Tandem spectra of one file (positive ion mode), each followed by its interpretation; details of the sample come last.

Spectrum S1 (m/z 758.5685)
strong (>30%): 184.0737 [C5H15NO4P+]
medium (5-30%): 185.0782 195.0068 211.1490 499.4513 [C34H59O2+] 589.5192 [C38H69O4+ loss of C4H12NO4P] 615.5369 [C40H71O4+ loss of C2H10NO4P] 616.5320 [C39H70NO4+ loss of C3H11O4P] 617.5487 [C40H73O4+ loss of C2H8NO4P] 618.5536 619.5692 620.5699 758.5679 [precursor]
weak (<5%): 177.1664 197.1318 231.1141 243.1293 261.2640 265.2584 307.2797 308.2955 322.3115 377.3186 407.1124 411.3649 426.2347 450.1609 496.3371 [C24H51NO7P+] 563.4979 613.5118 701.4860 712.5181 724.3441 724.4024 755.5226 756.3936
-> Ion formula C42H81NO8P+; adduct and structure open. (p = 1.00). Observed at 605 s.

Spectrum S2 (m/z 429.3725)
strong (>30%): 177.0910 [C11H13O2+] 191.1071 [C12H15O2+] 205.1223 [C13H17O2+] 219.1382 [C14H19O2+] 233.1529 [C15H21O2+ loss of C14H28] 429.3737 [precursor]
medium (5-30%): 165.0897 173.1294 175.1126 [C12H15O+] 177.1250 178.0948 186.1015 187.1110 [C13H15O+] 187.1487 [C14H19+] 189.1266 [C13H17O+] 191.1402 192.1089 193.1222 [C12H17O2+] 201.1274 [C14H17O+] 203.1074 [C13H15O2+] 203.1448 204.1151 [C13H16O2+•] 205.1558 206.1257 215.1431 [C15H19O+] 218.1315 243.1741 [C17H23O+ loss of C12H26O] 247.1691 [C16H23O2+ loss of C13H26] 261.1827 275.1999 [C18H27O2+ loss of C11H22] 289.2207 303.2340 317.2476 [C21H33O2+ loss of C8H16] 401.3387 411.3606 [C29H47O+ loss of H2O] 414.3512
-> Ion formula C29H49O2+; adduct and structure open. (p = 0.91). Observed at 603 s.

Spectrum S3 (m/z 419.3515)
strong (>30%): 283.2636 [C18H35O2+ loss of C9H12O] 419.3528 [precursor]
medium (5-30%): 177.0690 203.1066 [C13H15O2+] 237.1635 265.1870 284.2681 335.2610 369.3475 400.3944 417.2393 417.3820
weak (<5%): 168.0120 169.0994 175.0727 179.0730 183.1209 184.1194 193.1002 212.1671 224.1571 229.1530 253.1837 254.1966 255.2049 266.2455 279.1684 291.2031 301.2560 328.3100 331.3261 337.3248 343.2088 349.2689 401.3373 416.3830
-> Ion formula C27H47O3+; adduct and structure open. (p = 0.96). Observed at 593 s.
Structure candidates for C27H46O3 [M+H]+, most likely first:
  0.17 20,22-dihydroxycholesterol, CC(C)CCC(O)C(C)(O)C1CCC2C3CC=C4CC(O)CCC4(C)C3CCC21C
  0.09 7alpha,25-dihydroxycholesterol, CC(CCCC(C)(C)O)C1CCC2C3C(O)C=C4CC(O)CCC4(C)C3CCC12C
  0.03 CC(C)CCC(O)(O)C(C)C1CCC2C3CC=C4CC(O)CCC4(C)C3CCC21C
  0.71 other

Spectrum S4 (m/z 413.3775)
strong (>30%): 395.3680 [C29H47+ loss of H2O]
medium (5-30%): 185.1352 187.1547 199.1497 200.1561 [C15H20+•] 201.1678 213.1595 215.1845 221.2268 [C16H29+ loss of C13H20O] 227.1797 [C17H23+ loss of C12H26O] 231.1720 231.2107 [C17H27+ loss of C12H22O] 241.1984 247.2427 [C18H31+ loss of C11H18O] 253.1961 255.2143 259.2402 297.2531 313.2890 [C23H37+ loss of C6H12O] 338.2517 353.3199 [C26H41+ loss of C3H8O] 396.3660 411.2651 413.3777 [precursor]
weak (<5%): 190.1672 219.2093 223.1508 231.0193 239.1780 243.2123 245.1781 248.2398 269.2178 282.2271 302.2928 411.3323
-> Ion formula C29H49O+; adduct and structure open. Likely class: Steroids and steroid derivatives. (p = 0.99). Observed at 525 s.
Structure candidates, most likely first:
  0.07 Ikshusterol, CCC(CCC(C)C1CCC2C3C(O)C=C4CC(O)CCC4(C)C3CCC12C)C(C)C as [M+H-H2O]+
  0.07 4,4-dimethyl-8,14-cholestadien-3beta-ol, CC(C)CCCC(C)C1CC=C2C3=C(CCC21C)C1(C)CCC(O)C(C)(C)C1CC3 as [M+H]+
  0.86 other

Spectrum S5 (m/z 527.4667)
strong (>30%): 219.2105 [C16H27+] 237.2217 [C16H29O+] 473.4385
medium (5-30%): 177.1602 182.1605 190.0549 220.2125 231.1148 235.2064 [C16H27O+] 235.2328 238.2258 249.2226 255.2331 265.2120 331.3482 362.3398 364.6548 383.2769 430.2256 455.4251 [C32H55O+ loss of H8O4] 457.2829 474.4317 491.4428 508.4458 524.3157
weak (<5%): 173.0650 189.1641 [C14H21+] 195.1742 [C13H23O+] 203.1942 207.1752 [C14H23O+] 218.1597 269.0958 345.1868 475.4335 507.4089 510.3503
-> Ion formula C32H63O5+; adduct and structure open. (p = 0.94). Observed at 575 s.

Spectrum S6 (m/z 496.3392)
strong (>30%): 184.0732 [C5H15NO4P+]
medium (5-30%): 175.1528 183.1280 185.0777 191.0716 205.1937 211.1074 213.1618 221.0932 [C9H18O4P+] 229.1151 245.0991 246.1225 255.1685 258.1107 [C8H21NO6P+] 267.1761 271.1285 274.9769 281.0983 284.1767 291.1936 301.1122 309.1852 329.1313 353.0664 358.0846 360.1699 361.1808 384.1821 390.2558 395.1389 397.3124 458.1679 467.3473 476.3143 493.3201 496.3360 [precursor]
-> Ion formula C24H51NO7P+; adduct and structure open. (p = 0.95). Observed at 385 s.

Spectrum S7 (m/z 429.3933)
strong (>30%): 311.2951 [C20H39O2+ loss of C6H14O2]
medium (5-30%): 191.1080 312.2999 368.3848
weak (<5%): 177.0866 180.9753 185.1334 187.1102 187.1425 190.0955 199.1472 213.1245 213.1598 214.1656 217.1966 218.1123 218.1574 230.1097 231.1385 232.1442 261.2587 283.2409 313.2993 315.2973 317.2507 344.3263 369.3889 391.1965 413.3325 427.3941
-> Ion formula C26H53O4+; adduct and structure open. (p = 0.95). Observed at 623 s.

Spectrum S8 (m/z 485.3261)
strong (>30%): 485.3265 [precursor]
medium (5-30%): 187.1489 [C14H19+] 205.1587 [C14H21O+] 233.1546 393.3158 [C28H41O+ loss of C2H4O4] 421.3107 [C29H41O2+ loss of CH2O2 + H2O] 467.3159 [C30H43O4+ loss of H2O] 468.3217
weak (<5%): 173.1348 175.1517 177.1326 177.1694 185.1334 188.1512 189.1658 199.1513 201.1684 203.1788 [C15H23+] 205.1231 [C13H17O2+] 206.1632 207.1818 211.1453 213.1628 [C16H21+] 215.1435 [C15H19O+] 215.1794 [C16H23+] 217.1592 [C15H21O+] 245.1550 259.1333 [C16H19O3+] 259.1698 [C17H23O2+] 261.1503 313.2159 [C21H29O2+ loss of C9H16O3] 394.3154 403.2988 [C29H39O+ loss of CH6O4] 422.3120 439.3228 449.3090
-> Ion formula C30H45O5+; adduct and structure open. (p = 1.00). Observed at 355 s.

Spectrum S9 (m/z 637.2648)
strong (>30%): 559.2318 [C34H31N4O4+ loss of C2H6O3] 560.2348
medium (5-30%): 473.1954 561.2396 587.2307 [C35H31N4O5+ loss of CH6O2] 588.2233 619.2549 [C36H35N4O6+ loss of H2O] 620.2596
weak (<5%): 279.2297 513.1925 527.2178 531.2368 545.2251 549.2632 605.2422 621.2495 635.4109 635.4536 637.2662 [precursor]
-> Ion C36H37N4O7+, likely [M+H]+ of C36H36N4O7; structure open. Likely class: Tetrapyrroles and derivatives. (p = 0.92). Observed at 488 s.

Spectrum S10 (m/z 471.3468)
strong (>30%): 189.1644 [C14H21+] 235.1692 [C15H23O2+] 407.3307 [C29H43O+ loss of CH2O2 + H2O] 425.3408 [C29H45O2+ loss of CH2O2] 471.3484 [precursor]
medium (5-30%): 175.1482 [C13H19+] 177.1647 187.1500 191.1432 [C13H19O+] 191.1784 [C14H23+] 199.1487 [C15H19+] 203.1446 203.1791 [C15H23+] 205.1596 207.1732 [C14H23O+] 213.1679 215.1799 [C16H23+] 217.1583 [C15H21O+] 217.1951 [C16H25+] 221.1541 [C14H21O2+] 227.1780 229.1928 231.1768 236.1739 253.1955 [C19H25+] 255.2106 [C19H27+] 263.1664 267.2104 [C20H27+] 271.2084 273.2180 285.2210 [C20H29O+ loss of C10H18O3] 289.1758 331.2258 [C21H31O3+ loss of C9H16O] 426.3467 435.3290 453.3361 [C30H45O3+ loss of H2O]
-> Ion C30H47O4+, likely [M+H]+ of C30H46O4; structure open. Likely class: Prenol lipids. (p = 0.96). Observed at 445 s.

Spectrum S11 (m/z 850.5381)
strong (>30%): 184.0732 [C5H15NO4P+] 808.0000
medium (5-30%): 575.4929 808.9953
weak (<5%): 185.0775 191.1884 381.1576 423.2390 458.2902 478.2506 590.4837 665.4633 675.9861 677.4556 677.7008 702.4482 715.4564 847.5082 847.5791 848.4501 848.5367
-> [M+H]+ of PC 42:12, C50H76NO8P (rule-based lipid annotation). Observed at 498 s.

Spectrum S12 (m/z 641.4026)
strong (>30%): 641.4006 [precursor]
medium (5-30%): 479.3489 [C30H48NaO3+ loss of C6H10O5]
weak (<5%): 185.0422 [C6H10NaO5+] 191.1812 192.1804 193.1866 203.1778 204.1801 207.0950 207.1740 [C14H23O+] 217.1990 243.2095 [C18H27+] 261.1848 [C17H25O2+] 263.2106 279.0424 317.2716 347.2269 393.3517 [C29H45+] 413.3668 440.3587 480.3521 487.2846 497.3703 513.3234 532.3421 549.3544 639.3610
-> Ion formula C36H58NaO8+; adduct and structure open. (p = 0.91). Observed at 377 s.

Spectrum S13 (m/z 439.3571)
strong (>30%): 189.1639 [C14H21+] 191.1796 [C14H23+] 203.1796 [C15H23+]
medium (5-30%): 192.1844 201.1648 204.1825 205.1954 [C15H25+] 217.1953 [C16H25+] 221.1910 249.1862
weak (<5%): 175.1482 190.1667 215.1804 231.1739 231.2105 235.1686 247.1678 393.3508 [C29H45+ loss of CH2O2] 439.3576 [precursor]
-> Ion formula C30H47O2+; adduct and structure open. (p = 1.00). Observed at 378 s.

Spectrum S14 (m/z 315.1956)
strong (>30%): 187.1121 [C13H15O+ loss of C7H12O2]
medium (5-30%): 188.1151 199.1106 [C14H15O+ loss of C6H12O2] 209.1305 213.1278 [C15H17O+ loss of C5H10O2] 227.1447 269.1899 [C19H25O+ loss of CH2O2] 315.1952 [precursor]
weak (<5%): 171.0813 172.0887 200.1153 214.1316 226.1353 251.1778 270.1930
-> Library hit: 1,4a-dimethyl-9-oxo-7-propan-2-yl-3,4,10,10a-tetrahydro-2H-phenanthrene-1-carboxylic acid; C20H26O3; [M+H]+; CC(C)c1ccc2c(c1)C(=O)CC1C(C)(C(=O)O)CCCC21C. Compound class: Prenol lipids. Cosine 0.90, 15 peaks. Observed at 379 s.

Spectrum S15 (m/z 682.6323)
strong (>30%): 262.2529 [C18H32N+] 280.2630 [C18H34NO+] 298.2746 [C18H36NO2+] 646.6127 [C42H80NO3+ loss of 2 H2O] 664.6219 [C42H82NO4+ loss of H2O] 665.6230
medium (5-30%): 179.1753 219.2128 245.2275 250.2514 263.2461 268.2663 281.2677 284.3042 299.2789 338.1165 364.3586 [C24H46NO+] 366.3637 367.3766 368.3791 384.3845 [C24H50NO2+] 426.3945 [C26H52NO3+] 462.4483 487.4820 490.4611 515.4133 552.3342 628.6066 647.6150 649.4944 653.4824 666.6183 679.5659 680.4312 680.4825 680.6131
-> Ion C42H84NO5+, likely [M+H]+ of C42H83NO5; structure open. Likely class: Sphingolipids. (p = 0.94). Observed at 631 s.

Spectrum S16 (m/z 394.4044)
strong (>30%): 312.3258 [C20H42NO+ loss of C6H10]
medium (5-30%): 313.3291 394.4050 [precursor]
-> Ion C26H52NO+, likely [M+H]+ of C26H51NO; structure open. (p = 0.94). Observed at 613 s.
Structure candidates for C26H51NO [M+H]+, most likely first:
  0.17 CCCCCCCCCCCCCCCCCCCC(=O)NC1CCCCC1 (in silico)
  0.83 other

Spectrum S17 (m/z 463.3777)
strong (>30%): 381.3499 [C28H45+ loss of CH6O4] 382.3546 399.3623 [C28H47O+ loss of CH2O2 + H2O] 409.3428
medium (5-30%): 189.1658 192.1850 199.1510 201.1639 [C15H21+] 205.1194 213.1618 215.1841 217.1683 227.1803 [C17H23+] 231.1391 241.1942 [C18H25+] 242.1980 245.1832 247.2395 255.2155 259.2063 [C18H27O+] 269.1928 269.2261 283.2430 287.1990 287.2749 297.2570 301.2942 325.2886 341.3195 [C25H41+ loss of C4H10O4] 383.3650 [C28H47+ loss of CH4O4] 391.3358 [C29H43+ loss of H8O4] 400.3617 410.3506 427.3550 [C29H47O2+ loss of 2 H2O] 442.4410 460.4498
-> Ion C29H51O4+, likely [M+H]+ of C29H50O4; structure open. (p = 0.95). Observed at 538 s.

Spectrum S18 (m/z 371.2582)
strong (>30%): 215.1063 [C14H15O2+ loss of C10H20O] 217.1241 259.1349 269.1897 [C19H25O+ loss of C5H10O2] 315.1945 [C20H27O3+ loss of C4H8] 369.2961
medium (5-30%): 171.1122 181.0828 185.0558 191.1815 198.1112 200.0779 203.1504 216.1049 218.1330 219.1759 220.1820 221.1806 222.1365 224.0739 236.1146 241.1218 [C16H17O2+ loss of C8H18O] 241.1893 255.1624 260.1419 263.1123 270.1991 271.1959 309.1466 311.2895 316.0834 316.2001 337.2068 360.2825
weak (<5%): 247.1242 254.1671
-> Ion formula C24H35O3+; adduct and structure open. (p = 0.92). Observed at 490 s.

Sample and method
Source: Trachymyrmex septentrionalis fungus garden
Acquired on: maXis
Study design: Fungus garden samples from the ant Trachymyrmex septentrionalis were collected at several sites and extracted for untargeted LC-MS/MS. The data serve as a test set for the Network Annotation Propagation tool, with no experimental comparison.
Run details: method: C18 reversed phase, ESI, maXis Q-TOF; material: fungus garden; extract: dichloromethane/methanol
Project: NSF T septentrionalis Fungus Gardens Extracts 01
